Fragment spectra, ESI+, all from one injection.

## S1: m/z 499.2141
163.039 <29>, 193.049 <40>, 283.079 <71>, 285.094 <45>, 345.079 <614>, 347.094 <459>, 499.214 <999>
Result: Ion C22H36NaO11+, likely [M+Na]+ of C22H36O11; structure open. Eluted at 4.6 min.
Fragment ions: 163.039: C9H7O3+; 193.049: C10H9O4+; 283.079: C11H16NaO7+; 285.094: C11H18NaO7+; 345.079: C12H18NaO10+; 347.094: C12H20NaO10+; 499.214: C22H36NaO11+ precursor
Ranked candidates for C22H36O11 [M+Na]+: 0.14 C=CC(C)(CCC=C(C)CO)OC1OC(COC(=O)CC(C)(O)CC(=O)O)C(O)C(O)C1O (in silico); 0.86 none of these

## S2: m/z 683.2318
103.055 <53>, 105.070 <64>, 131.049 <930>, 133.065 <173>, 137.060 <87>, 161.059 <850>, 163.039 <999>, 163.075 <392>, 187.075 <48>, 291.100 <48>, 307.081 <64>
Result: Composition C35H39O14+; not identified further. Eluted at 4.6 min.
Fragment ions: 103.055: C8H7+; 105.070: C8H9+; 131.049: C9H7O+; 133.065: C9H9O+; 137.060: C8H9O2+; 161.059: C10H9O2+; 163.039: C9H7O3+; 163.075: C10H11O2+; 187.075: C12H11O2+; 307.081: C15H15O7+

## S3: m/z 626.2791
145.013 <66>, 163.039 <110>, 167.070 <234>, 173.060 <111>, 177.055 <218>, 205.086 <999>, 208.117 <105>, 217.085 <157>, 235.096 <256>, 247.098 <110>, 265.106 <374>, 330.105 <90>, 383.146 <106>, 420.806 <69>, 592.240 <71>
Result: Ion C30H44NO13+, likely [M+NH4]+ of C30H40O13; structure open. Eluted at 4.7 min.
Fragment ions: 145.013: C5H5O5+; 163.039: C9H7O3+; 167.070: C9H11O3+; 173.060: C11H9O2+; 177.055: C10H9O3+; 205.086: C12H13O3+; 217.085: C13H13O3+; 235.096: C13H15O4+; 247.098: C14H15O4+; 265.106: C14H17O5+; 330.105: C10H20NO11+; 592.240: C29H38NO12+ (loss of CH6O)

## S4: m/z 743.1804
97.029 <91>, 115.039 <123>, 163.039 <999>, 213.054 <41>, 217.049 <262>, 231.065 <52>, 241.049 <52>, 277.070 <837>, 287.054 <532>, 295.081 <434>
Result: Composition C35H35O18+; not identified further. Class: Flavonoids. Eluted at 4.7 min.
Fragment ions: 97.029: C5H5O2+; 115.039: C5H7O3+; 163.039: C9H7O3+; 213.054: C13H9O3+; 217.049: C12H9O4+; 231.065: C13H11O4+; 241.049: C14H9O4+; 277.070: C14H13O6+; 287.054: C15H11O6+; 295.081: C14H15O7+

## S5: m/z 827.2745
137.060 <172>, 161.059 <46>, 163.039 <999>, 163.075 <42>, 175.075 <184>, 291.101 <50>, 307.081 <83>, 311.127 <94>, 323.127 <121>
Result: Composition C39H48NaO18+; not identified further. This ion alone may not settle the call. Eluted at 4.7 min.
Fragment ions: 137.060: C8H9O2+; 161.059: C10H9O2+; 163.039: C9H7O3+; 163.075: C10H11O2+; 175.075: C11H11O2+; 311.127: C19H19O4+

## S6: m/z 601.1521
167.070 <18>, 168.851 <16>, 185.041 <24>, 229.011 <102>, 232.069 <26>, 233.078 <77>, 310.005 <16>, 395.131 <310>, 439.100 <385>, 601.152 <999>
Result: Ion C27H30NaO14+, likely [M+Na]+ of C27H30O14; structure open. Eluted at 4.7 min.
Fragment ions: 167.070: C9H11O3+; 229.011: C10H6NaO5+; 233.078: C11H14NaO4+; 395.131: C17H24NaO9+; 439.100: C21H20NaO9+; 601.152: C27H30NaO14+ precursor

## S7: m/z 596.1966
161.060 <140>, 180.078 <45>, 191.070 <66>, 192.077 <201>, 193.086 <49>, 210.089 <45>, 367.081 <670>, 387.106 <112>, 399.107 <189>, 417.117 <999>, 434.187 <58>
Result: Ion C27H34NO14+, likely [M+NH4]+ of C27H30O14; structure open. Eluted at 4.8 min.
Fragment ions: 161.060: C10H9O2+; 191.070: C11H11O3+; 193.086: C11H13O3+; 387.106: C20H19O8+; 399.107: C21H19O8+; 417.117: C21H21O9+

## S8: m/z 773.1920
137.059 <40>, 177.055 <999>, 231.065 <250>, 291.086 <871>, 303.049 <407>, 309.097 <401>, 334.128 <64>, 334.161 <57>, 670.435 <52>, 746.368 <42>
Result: Ion C36H37O19+, likely [M+H]+ of C36H36O19; structure open. Class: Flavonoids. Eluted at 4.8 min.
Fragment ions: 137.059: C8H9O2+; 177.055: C10H9O3+; 231.065: C13H11O4+; 291.086: C15H15O6+; 303.049: C15H11O7+; 309.097: C15H17O7+
Ranked candidates for C36H36O19 [M+H]+: 0.16 COc1cc(C=CC(=O)OC2C(OCC3OC(Oc4c(-c5ccc(O)c(O)c5)oc5cc(O)cc(O)c5c4=O)C(O)C(O)C3O)OCC(O)C2O)ccc1O; 0.04 COc1cc(C=CC(=O)OCC2(O)COC(OC3C(Oc4c(-c5ccc(O)c(O)c5)oc5cc(O)cc(O)c5c4=O)OC(CO)C(O)C3O)C2O)ccc1O (in silico); 0.80 none of these

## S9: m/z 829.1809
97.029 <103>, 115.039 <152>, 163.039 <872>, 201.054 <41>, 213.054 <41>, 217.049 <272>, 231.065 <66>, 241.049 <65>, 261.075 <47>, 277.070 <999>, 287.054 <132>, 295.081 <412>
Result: Composition C38H37O21+; not identified further. Eluted at 4.9 min.
Fragment ions: 97.029: C5H5O2+; 115.039: C5H7O3+; 163.039: C9H7O3+; 213.054: C13H9O3+; 217.049: C12H9O4+; 231.065: C13H11O4+; 241.049: C14H9O4+; 261.075: C14H13O5+; 277.070: C14H13O6+; 295.081: C14H15O7+

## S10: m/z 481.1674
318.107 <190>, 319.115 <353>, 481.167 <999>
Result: Ion C21H30NaO11+, likely [M+Na]+ of C21H30O11; structure open. Eluted at 4.9 min.
Fragment ions: 318.107: C15H19NaO6+•; 319.115: C15H20NaO6+; 481.167: C21H30NaO11+ precursor

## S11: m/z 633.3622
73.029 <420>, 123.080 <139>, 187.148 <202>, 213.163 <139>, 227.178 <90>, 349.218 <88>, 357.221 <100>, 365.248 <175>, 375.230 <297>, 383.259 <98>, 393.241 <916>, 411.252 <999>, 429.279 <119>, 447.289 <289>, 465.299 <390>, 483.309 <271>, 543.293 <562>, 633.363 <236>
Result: Composition C35H53O10+; not identified further. Eluted at 4.9 min.
Fragment ions: 73.029: C3H5O2+; 123.080: C8H11O+; 187.148: C14H19+; 213.163: C16H21+; 227.178: C17H23+; 349.218: C24H29O2+; 365.248: C25H33O2+; 383.259: C25H35O3+; 393.241: C26H33O3+; 411.252: C26H35O4+; 465.299: C30H41O4+; 483.309: C30H43O5+; 543.293: C31H43O8+ (loss of C4H10O2); 633.363: C35H53O10+ precursor
Ranked candidates for C35H52O10 [M+H]+: 0.16 CC1CC2OC3(OC2C(C)(C)O)C(O)C2(C)C4=CCC5C(C)(C)C(OC6OCC(O)C(O)C6O)CCC56CC46CC(=O)C2(C)C13 (in silico); 0.84 none of these

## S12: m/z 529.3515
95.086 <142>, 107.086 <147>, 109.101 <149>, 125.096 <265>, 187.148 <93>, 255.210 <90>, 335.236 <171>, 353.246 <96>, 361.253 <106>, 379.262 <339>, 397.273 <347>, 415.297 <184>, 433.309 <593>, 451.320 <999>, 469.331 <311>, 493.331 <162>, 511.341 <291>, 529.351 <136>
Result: Composition C32H49O6+; not identified further. Eluted at 4.9 min.
Fragment ions: 95.086: C7H11+; 107.086: C8H11+; 109.101: C8H13+; 187.148: C14H19+; 255.210: C19H27+; 335.236: C24H31O+; 353.246: C24H33O2+; 379.262: C26H35O2+; 397.273: C26H37O3+; 433.309: C30H41O2+ (loss of C2H8O4); 451.320: C30H43O3+ (loss of C2H6O3); 469.331: C30H45O4+ (loss of C2H4O2); 493.331: C32H45O4+ (loss of 2 H2O); 511.341: C32H47O5+ (loss of H2O); 529.351: C32H49O6+ precursor

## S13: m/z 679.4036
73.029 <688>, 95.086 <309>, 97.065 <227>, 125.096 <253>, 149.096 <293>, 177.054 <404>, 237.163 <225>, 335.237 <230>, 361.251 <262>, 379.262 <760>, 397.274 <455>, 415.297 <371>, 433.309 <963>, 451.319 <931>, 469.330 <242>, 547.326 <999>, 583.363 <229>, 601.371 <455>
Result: Ion C37H59O11+, likely [M+H]+ of C37H58O11; structure open. Eluted at 4.9 min.
Fragment ions: 73.029: C3H5O2+; 95.086: C7H11+; 97.065: C6H9O+; 149.096: C10H13O+; 177.054: C10H9O3+; 237.163: C18H21+; 335.237: C24H31O+; 361.251: C26H33O+; 379.262: C26H35O2+; 397.274: C26H37O3+; 451.319: C30H43O3+; 469.330: C30H45O4+; 547.326: C31H47O8+; 583.363: C35H51O7+ (loss of C2H8O4)

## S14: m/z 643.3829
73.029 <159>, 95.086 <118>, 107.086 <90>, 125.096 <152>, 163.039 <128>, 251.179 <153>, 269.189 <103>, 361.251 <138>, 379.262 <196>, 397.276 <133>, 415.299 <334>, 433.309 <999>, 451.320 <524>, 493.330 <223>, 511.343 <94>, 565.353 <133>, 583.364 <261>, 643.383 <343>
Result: Composition C37H55O9+; not identified further. This ion alone may not settle the call. Eluted at 4.9 min.
Fragment ions: 73.029: C3H5O2+; 95.086: C7H11+; 107.086: C8H11+; 163.039: C9H7O3+; 251.179: C19H23+; 269.189: C19H25O+; 361.251: C26H33O+; 379.262: C26H35O2+; 397.276: C26H37O3+; 415.299: C30H39O+; 433.309: C30H41O2+; 451.320: C30H43O3+; 493.330: C32H45O4+; 511.343: C32H47O5+; 565.353: C35H49O6+ (loss of C2H6O3); 583.364: C35H51O7+ (loss of C2H4O2); 643.383: C37H55O9+ precursor

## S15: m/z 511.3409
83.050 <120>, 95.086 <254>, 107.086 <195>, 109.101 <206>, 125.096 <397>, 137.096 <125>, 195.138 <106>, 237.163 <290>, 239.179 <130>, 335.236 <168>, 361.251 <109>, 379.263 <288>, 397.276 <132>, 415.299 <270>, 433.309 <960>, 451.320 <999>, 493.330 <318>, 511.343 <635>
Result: Composition C32H47O5+; not identified further. May be an in-source fragment of S12. Eluted at 5.0 min.
Fragment ions: 83.050: C5H7O+; 95.086: C7H11+; 107.086: C8H11+; 109.101: C8H13+; 137.096: C9H13O+; 195.138: C12H19O2+; 237.163: C18H21+; 239.179: C18H23+; 335.236: C24H31O+; 361.251: C26H33O+; 379.263: C26H35O2+; 397.276: C26H37O3+; 415.299: C30H39O+ (loss of C2H8O4); 433.309: C30H41O2+ (loss of C2H6O3); 451.320: C30H43O3+ (loss of C2H4O2); 493.330: C32H45O4+ (loss of H2O); 511.343: C32H47O5+ precursor

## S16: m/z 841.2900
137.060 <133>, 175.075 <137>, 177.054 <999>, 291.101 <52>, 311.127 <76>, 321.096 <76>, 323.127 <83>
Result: Composition C42H49O18+; not identified further. Eluted at 5.0 min.
Fragment ions: 137.060: C8H9O2+; 175.075: C11H11O2+; 177.054: C10H9O3+; 291.101: C19H15O3+; 311.127: C19H19O4+; 321.096: C16H17O7+; 323.127: C20H19O4+

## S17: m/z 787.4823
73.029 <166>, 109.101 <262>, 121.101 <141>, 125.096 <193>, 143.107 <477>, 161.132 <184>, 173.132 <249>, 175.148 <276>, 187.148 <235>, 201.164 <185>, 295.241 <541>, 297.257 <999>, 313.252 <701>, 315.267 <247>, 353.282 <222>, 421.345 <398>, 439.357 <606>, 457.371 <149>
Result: Ion C41H71O14+, likely [M+H]+ of C41H70O14; structure open. Eluted at 5.0 min.
Fragment ions: 73.029: C3H5O2+; 109.101: C8H13+; 143.107: C8H15O2+; 161.132: C12H17+; 173.132: C13H17+; 175.148: C13H19+; 187.148: C14H19+; 201.164: C15H21+; 295.241: C22H31+; 297.257: C22H33+; 313.252: C22H33O+; 315.267: C22H35O+; 421.345: C30H45O+; 439.357: C30H47O2+; 457.371: C30H49O3+

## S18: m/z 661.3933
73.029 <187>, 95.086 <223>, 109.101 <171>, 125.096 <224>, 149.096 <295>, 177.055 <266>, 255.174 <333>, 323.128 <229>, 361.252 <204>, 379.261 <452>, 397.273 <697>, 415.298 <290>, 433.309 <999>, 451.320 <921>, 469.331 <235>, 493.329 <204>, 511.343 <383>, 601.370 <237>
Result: Composition C37H57O10+; not identified further. Eluted at 5.1 min.
Fragment ions: 73.029: C3H5O2+; 95.086: C7H11+; 109.101: C8H13+; 149.096: C10H13O+; 177.055: C10H9O3+; 255.174: C18H23O+; 323.128: C20H19O4+; 361.252: C26H33O+; 397.273: C26H37O3+; 433.309: C30H41O2+; 451.320: C30H43O3+; 469.331: C30H45O4+; 511.343: C32H47O5+

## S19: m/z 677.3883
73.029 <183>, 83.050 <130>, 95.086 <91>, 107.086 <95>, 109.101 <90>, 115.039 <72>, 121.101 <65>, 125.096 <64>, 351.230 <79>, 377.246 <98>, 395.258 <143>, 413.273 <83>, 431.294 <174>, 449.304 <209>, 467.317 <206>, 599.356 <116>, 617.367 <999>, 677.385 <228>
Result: Ion C37H57O11+, likely [M+H]+ of C37H56O11; structure open. Eluted at 5.1 min.
Fragment ions: 73.029: C3H5O2+; 83.050: C5H7O+; 95.086: C7H11+; 107.086: C8H11+; 109.101: C8H13+; 115.039: C5H7O3+; 377.246: C26H33O2+; 395.258: C26H35O3+; 413.273: C19H41O9+; 449.304: C30H41O3+; 467.317: C30H43O4+; 599.356: C35H51O8+ (loss of C2H6O3); 617.367: C35H53O9+ (loss of C2H4O2); 677.385: C37H57O11+ precursor

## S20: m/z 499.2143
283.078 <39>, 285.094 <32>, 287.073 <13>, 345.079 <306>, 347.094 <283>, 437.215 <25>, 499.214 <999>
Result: Ion C22H36NaO11+, likely [M+Na]+ of C22H36O11; structure open. Eluted at 5.1 min.
Fragment ions: 283.078: C11H16NaO7+; 285.094: C11H18NaO7+; 287.073: C10H16NaO8+; 345.079: C12H18NaO10+; 347.094: C12H20NaO10+; 437.215: C21H34NaO8+ (loss of CH2O3); 499.214: C22H36NaO11+ precursor
Ranked candidates for C22H36O11 [M+Na]+: 0.14 C=CC(C)(CCC=C(C)CO)OC1OC(COC(=O)CC(C)(O)CC(=O)O)C(O)C(O)C1O (in silico); 0.86 none of these

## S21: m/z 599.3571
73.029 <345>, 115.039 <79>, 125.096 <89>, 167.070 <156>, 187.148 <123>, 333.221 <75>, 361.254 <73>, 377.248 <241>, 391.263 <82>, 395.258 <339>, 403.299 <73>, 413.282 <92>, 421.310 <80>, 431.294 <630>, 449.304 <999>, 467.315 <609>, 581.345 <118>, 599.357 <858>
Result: Ion formula probably C35H51O8+. Eluted at 5.1 min.
Fragment ions: 73.029: C3H5O2+; 115.039: C5H7O3+; 167.070: C9H11O3+; 187.148: C14H19+; 333.221: C24H29O+; 361.254: C26H33O+; 377.248: C26H33O2+; 391.263: C27H35O2+; 395.258: C26H35O3+; 403.299: C29H39O+; 421.310: C29H41O2+; 431.294: C30H39O2+; 449.304: C30H41O3+; 467.315: C30H43O4+; 581.345: C35H49O7+ (loss of H2O); 599.357: C35H51O8+ precursor

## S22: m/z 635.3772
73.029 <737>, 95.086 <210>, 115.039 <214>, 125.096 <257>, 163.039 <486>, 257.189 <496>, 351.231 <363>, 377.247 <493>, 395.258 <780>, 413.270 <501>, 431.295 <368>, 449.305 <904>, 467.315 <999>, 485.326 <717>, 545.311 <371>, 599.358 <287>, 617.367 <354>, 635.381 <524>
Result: Ion C35H55O10+, likely [M+H]+ of C35H54O10; structure open. Eluted at 5.2 min.
Fragment ions: 73.029: C3H5O2+; 95.086: C7H11+; 115.039: C5H7O3+; 163.039: C9H7O3+; 257.189: C18H25O+; 351.231: C24H31O2+; 395.258: C26H35O3+; 413.270: C26H37O4+; 467.315: C30H43O4+; 485.326: C30H45O5+; 545.311: C31H45O8+ (loss of C4H10O2); 599.358: C35H51O8+ (loss of 2 H2O); 617.367: C35H53O9+ (loss of H2O); 635.381: C35H55O10+ precursor

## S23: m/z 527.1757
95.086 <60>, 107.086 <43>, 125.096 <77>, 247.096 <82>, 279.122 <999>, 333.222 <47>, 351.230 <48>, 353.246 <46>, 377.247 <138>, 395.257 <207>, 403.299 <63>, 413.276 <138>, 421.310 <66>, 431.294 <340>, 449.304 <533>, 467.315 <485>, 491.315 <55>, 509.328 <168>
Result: Unassigned. Eluted at 5.2 min.

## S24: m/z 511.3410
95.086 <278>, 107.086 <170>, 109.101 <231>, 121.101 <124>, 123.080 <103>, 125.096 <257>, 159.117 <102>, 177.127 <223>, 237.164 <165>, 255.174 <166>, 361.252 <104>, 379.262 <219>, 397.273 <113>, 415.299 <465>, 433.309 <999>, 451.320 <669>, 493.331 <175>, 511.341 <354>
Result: Composition C32H47O5+; not identified further. Eluted at 5.3 min.
Fragment ions: 95.086: C7H11+; 107.086: C8H11+; 109.101: C8H13+; 123.080: C8H11O+; 159.117: C12H15+; 177.127: C12H17O+; 237.164: C18H21+; 255.174: C18H23O+; 361.252: C26H33O+; 379.262: C26H35O2+; 397.273: C26H37O3+; 415.299: C30H39O+ (loss of C2H8O4); 433.309: C30H41O2+ (loss of C2H6O3); 451.320: C30H43O3+ (loss of C2H4O2); 493.331: C32H45O4+ (loss of H2O); 511.341: C32H47O5+ precursor

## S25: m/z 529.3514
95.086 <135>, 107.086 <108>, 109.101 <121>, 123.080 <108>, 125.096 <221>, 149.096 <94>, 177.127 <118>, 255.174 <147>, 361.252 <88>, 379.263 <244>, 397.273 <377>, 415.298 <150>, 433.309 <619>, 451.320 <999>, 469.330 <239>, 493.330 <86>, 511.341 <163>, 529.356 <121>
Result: Composition C32H49O6+; not identified further. Eluted at 5.3 min.
Fragment ions: 95.086: C7H11+; 107.086: C8H11+; 109.101: C8H13+; 123.080: C8H11O+; 149.096: C10H13O+; 177.127: C12H17O+; 255.174: C18H23O+; 379.263: C26H35O2+; 397.273: C26H37O3+; 415.298: C30H39O+; 433.309: C30H41O2+ (loss of C2H8O4); 451.320: C30H43O3+ (loss of C2H6O3); 469.330: C30H45O4+ (loss of C2H4O2); 493.330: C32H45O4+ (loss of 2 H2O); 511.341: C32H47O5+ (loss of H2O); 529.356: C32H49O6+ precursor

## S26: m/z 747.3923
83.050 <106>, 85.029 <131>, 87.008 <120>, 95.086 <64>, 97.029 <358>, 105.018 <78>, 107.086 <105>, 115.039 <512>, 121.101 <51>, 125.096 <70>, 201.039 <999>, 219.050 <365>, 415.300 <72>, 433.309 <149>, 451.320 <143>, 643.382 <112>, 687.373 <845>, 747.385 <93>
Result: Ion C40H59O13+, likely [M+H]+ of C40H58O13; structure open. Eluted at 5.4 min.
Fragment ions: 83.050: C5H7O+; 85.029: C4H5O2+; 87.008: C3H3O3+; 95.086: C7H11+; 97.029: C5H5O2+; 105.018: C3H5O4+; 107.086: C8H11+; 115.039: C5H7O3+; 201.039: C8H9O6+; 219.050: C8H11O7+; 415.300: C30H39O+; 433.309: C30H41O2+; 451.320: C30H43O3+; 643.382: C37H55O9+; 687.373: C38H55O11+ (loss of C2H4O2)

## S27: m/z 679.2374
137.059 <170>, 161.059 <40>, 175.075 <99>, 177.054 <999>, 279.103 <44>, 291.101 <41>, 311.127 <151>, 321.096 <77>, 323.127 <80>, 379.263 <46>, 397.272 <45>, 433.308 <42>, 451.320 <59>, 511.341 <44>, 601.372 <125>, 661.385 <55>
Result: Composition C36H39O13+; not identified further. Eluted at 5.4 min.
Fragment ions: 137.059: C8H9O2+; 161.059: C10H9O2+; 175.075: C11H11O2+; 177.054: C10H9O3+; 279.103: C18H15O3+; 291.101: C19H15O3+; 311.127: C19H19O4+; 321.096: C16H17O7+; 323.127: C20H19O4+

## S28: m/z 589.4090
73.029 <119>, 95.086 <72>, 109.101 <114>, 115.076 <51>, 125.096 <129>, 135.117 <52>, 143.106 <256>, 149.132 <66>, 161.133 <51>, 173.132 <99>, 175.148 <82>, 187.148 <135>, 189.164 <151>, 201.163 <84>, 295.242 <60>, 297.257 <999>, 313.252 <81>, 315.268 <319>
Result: Composition C35H57O7+; not identified further. Eluted at 5.5 min.
Fragment ions: 73.029: C3H5O2+; 95.086: C7H11+; 109.101: C8H13+; 115.076: C6H11O2+; 135.117: C10H15+; 143.106: C8H15O2+; 149.132: C11H17+; 161.133: C12H17+; 173.132: C13H17+; 175.148: C13H19+; 187.148: C14H19+; 189.164: C14H21+; 201.163: C15H21+; 295.242: C22H31+; 297.257: C22H33+; 313.252: C22H33O+; 315.268: C22H35O+

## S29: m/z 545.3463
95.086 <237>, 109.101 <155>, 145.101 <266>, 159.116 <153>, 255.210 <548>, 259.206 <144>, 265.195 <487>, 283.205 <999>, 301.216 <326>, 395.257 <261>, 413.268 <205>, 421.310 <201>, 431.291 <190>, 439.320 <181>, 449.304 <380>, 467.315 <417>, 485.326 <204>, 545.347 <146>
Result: Composition C32H49O7+; not identified further. Eluted at 5.5 min.
Fragment ions: 95.086: C7H11+; 109.101: C8H13+; 145.101: C11H13+; 159.116: C12H15+; 255.210: C19H27+; 259.206: C18H27O+; 265.195: C20H25+; 283.205: C20H27O+; 301.216: C20H29O2+; 395.257: C26H35O3+; 413.268: C26H37O4+; 421.310: C29H41O2+; 439.320: C29H43O3+; 449.304: C30H41O3+ (loss of C2H8O4); 467.315: C30H43O4+ (loss of C2H6O3); 485.326: C30H45O5+ (loss of C2H4O2); 545.347: C32H49O7+ precursor

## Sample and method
Source: Actaea racemosa
MS platform: Orbitrap Fusion
Study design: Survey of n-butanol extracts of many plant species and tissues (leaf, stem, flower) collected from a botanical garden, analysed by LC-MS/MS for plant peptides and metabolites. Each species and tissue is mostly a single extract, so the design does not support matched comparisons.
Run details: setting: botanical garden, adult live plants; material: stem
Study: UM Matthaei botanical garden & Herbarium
Tags: Plant peptides
